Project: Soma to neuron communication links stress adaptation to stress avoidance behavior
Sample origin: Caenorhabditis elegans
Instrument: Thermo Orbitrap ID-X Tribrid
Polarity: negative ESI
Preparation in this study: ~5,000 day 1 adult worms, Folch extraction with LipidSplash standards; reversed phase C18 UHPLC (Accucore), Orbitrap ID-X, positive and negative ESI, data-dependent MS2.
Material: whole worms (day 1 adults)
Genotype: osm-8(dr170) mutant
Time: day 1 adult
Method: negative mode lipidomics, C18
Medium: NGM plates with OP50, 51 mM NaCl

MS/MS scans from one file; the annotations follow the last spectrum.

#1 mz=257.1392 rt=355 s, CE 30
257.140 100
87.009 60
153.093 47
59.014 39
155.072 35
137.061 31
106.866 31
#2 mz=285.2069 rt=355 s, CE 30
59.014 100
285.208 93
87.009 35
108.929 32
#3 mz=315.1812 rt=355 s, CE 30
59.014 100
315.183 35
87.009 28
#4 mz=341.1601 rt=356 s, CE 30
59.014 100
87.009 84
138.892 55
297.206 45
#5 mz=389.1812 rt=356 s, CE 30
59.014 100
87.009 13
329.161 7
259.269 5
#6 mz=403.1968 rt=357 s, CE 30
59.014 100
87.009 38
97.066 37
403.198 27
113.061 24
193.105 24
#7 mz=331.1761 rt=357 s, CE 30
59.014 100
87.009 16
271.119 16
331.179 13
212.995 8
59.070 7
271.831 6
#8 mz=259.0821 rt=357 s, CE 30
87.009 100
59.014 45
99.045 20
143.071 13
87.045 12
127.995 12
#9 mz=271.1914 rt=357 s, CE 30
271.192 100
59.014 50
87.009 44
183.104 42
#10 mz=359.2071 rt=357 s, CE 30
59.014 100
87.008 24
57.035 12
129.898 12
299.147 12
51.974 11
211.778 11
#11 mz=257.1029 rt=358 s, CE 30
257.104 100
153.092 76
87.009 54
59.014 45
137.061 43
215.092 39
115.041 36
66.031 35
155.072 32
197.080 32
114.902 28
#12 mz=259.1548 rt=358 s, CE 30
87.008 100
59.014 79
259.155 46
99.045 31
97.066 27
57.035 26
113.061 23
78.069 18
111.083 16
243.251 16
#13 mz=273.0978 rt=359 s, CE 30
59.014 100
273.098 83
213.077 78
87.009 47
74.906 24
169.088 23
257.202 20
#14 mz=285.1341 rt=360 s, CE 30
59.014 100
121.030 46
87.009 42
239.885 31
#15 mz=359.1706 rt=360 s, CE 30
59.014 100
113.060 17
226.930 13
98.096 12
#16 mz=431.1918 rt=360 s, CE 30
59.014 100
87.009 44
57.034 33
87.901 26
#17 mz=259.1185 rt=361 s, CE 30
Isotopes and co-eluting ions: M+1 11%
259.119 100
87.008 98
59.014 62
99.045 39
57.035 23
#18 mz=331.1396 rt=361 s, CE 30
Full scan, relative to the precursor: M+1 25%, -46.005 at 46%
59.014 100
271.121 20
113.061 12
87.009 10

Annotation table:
1 (257.1392): Composition C13H21O5-; not identified further.
Fragment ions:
m/z 59.014 C2H3O2-
m/z 87.009 C3H3O3-
m/z 137.061 C8H9O2-
m/z 153.093 C9H13O2-
m/z 155.072 C8H11O3-
m/z 257.140 precursor
2 (285.2069): Composition C16H29O4-; not identified further.
Fragment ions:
m/z 59.014 C2H3O2-
m/z 87.009 C3H3O3-
m/z 285.208 precursor
3 (315.1812): Composition C16H27O6-; not identified further. (p = 0.99).
Fragment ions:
m/z 59.014 C2H3O2-
m/z 87.009 C3H3O3-
m/z 315.183 precursor
4 (341.1601): Composition C17H25O7-; not identified further.
Fragment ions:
m/z 59.014 C2H3O2-
m/z 87.009 C3H3O3-
5 (389.1812): Composition C18H29O9-; not identified further. (p = 0.97).
Fragment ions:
m/z 59.014 C2H3O2-
m/z 87.009 C3H3O3-
m/z 329.161 C16H25O7- (C2H4O2 lost)
6 (403.1968): Composition C19H31O9-; not identified further. (p = 0.94).
Fragment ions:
m/z 59.014 C2H3O2-
m/z 87.009 C3H3O3-
m/z 97.066 C6H9O-
m/z 113.061 C6H9O2-
m/z 403.198 precursor
7 (331.1761): Composition C16H27O7-; not identified further. (p = 0.98).
Fragment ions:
m/z 59.014 C2H3O2-
m/z 87.009 C3H3O3-
m/z 271.119 C13H19O6- (C3H8O lost)
m/z 331.179 precursor
8 (259.0821): Composition C11H15O7-; not identified further.
Fragment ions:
m/z 59.014 C2H3O2-
m/z 87.009 C3H3O3-
m/z 87.045 C4H7O2-
m/z 99.045 C5H7O2-
m/z 143.071 C7H11O3-
9 (271.1914): Composition C15H27O4-; not identified further.
Fragment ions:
m/z 59.014 C2H3O2-
m/z 87.009 C3H3O3-
m/z 183.104 C10H15O3- (C5H12O lost)
m/z 271.192 precursor
10 (359.2071): Composition C18H31O7-; not identified further.
Fragment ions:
m/z 57.035 C3H5O-
m/z 59.014 C2H3O2-
m/z 87.008 C3H3O3-
11 (257.1029): Composition C12H17O6-; not identified further.
Fragment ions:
m/z 59.014 C2H3O2-
m/z 87.009 C3H3O3-
m/z 115.041 C5H7O3-
m/z 137.061 C8H9O2-
m/z 153.092 C9H13O2-
m/z 155.072 C8H11O3-
m/z 215.092 C10H15O5- (C2H2O lost)
m/z 257.104 precursor
12 (259.1548): Composition C13H23O5-; not identified further. (p = 1.00).
Fragment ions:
m/z 57.035 C3H5O-
m/z 59.014 C2H3O2-
m/z 87.008 C3H3O3-
m/z 97.066 C6H9O-
m/z 99.045 C5H7O2-
m/z 113.061 C6H9O2-
m/z 259.155 precursor
13 (273.0978): Composition C12H17O7-; not identified further. (p = 0.99).
Fragment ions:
m/z 59.014 C2H3O2-
m/z 87.009 C3H3O3-
m/z 169.088 C9H13O3-
m/z 213.077 C10H13O5- (C2H4O2 lost)
m/z 273.098 precursor
14 (285.1341): Composition C14H21O6-; not identified further. (p = 0.98).
Fragment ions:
m/z 59.014 C2H3O2-
m/z 87.009 C3H3O3-
m/z 121.030 C7H5O2-
15 (359.1706): Composition C17H27O8-; not identified further. (p = 0.92).
Fragment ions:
m/z 59.014 C2H3O2-
m/z 113.060 C6H9O2-
16 (431.1918): Composition C20H31O10-; not identified further.
Fragment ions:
m/z 57.034 C3H5O-
m/z 59.014 C2H3O2-
m/z 87.009 C3H3O3-
17 (259.1185): Composition C12H19O6-; not identified further.
Fragment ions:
m/z 57.035 C3H5O-
m/z 59.014 C2H3O2-
m/z 87.008 C3H3O3-
m/z 99.045 C5H7O2-
m/z 259.119 precursor
18 (331.1396): Composition C15H23O8-; not identified further.
Fragment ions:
m/z 59.014 C2H3O2-
m/z 87.009 C3H3O3-
m/z 113.061 C6H9O2-
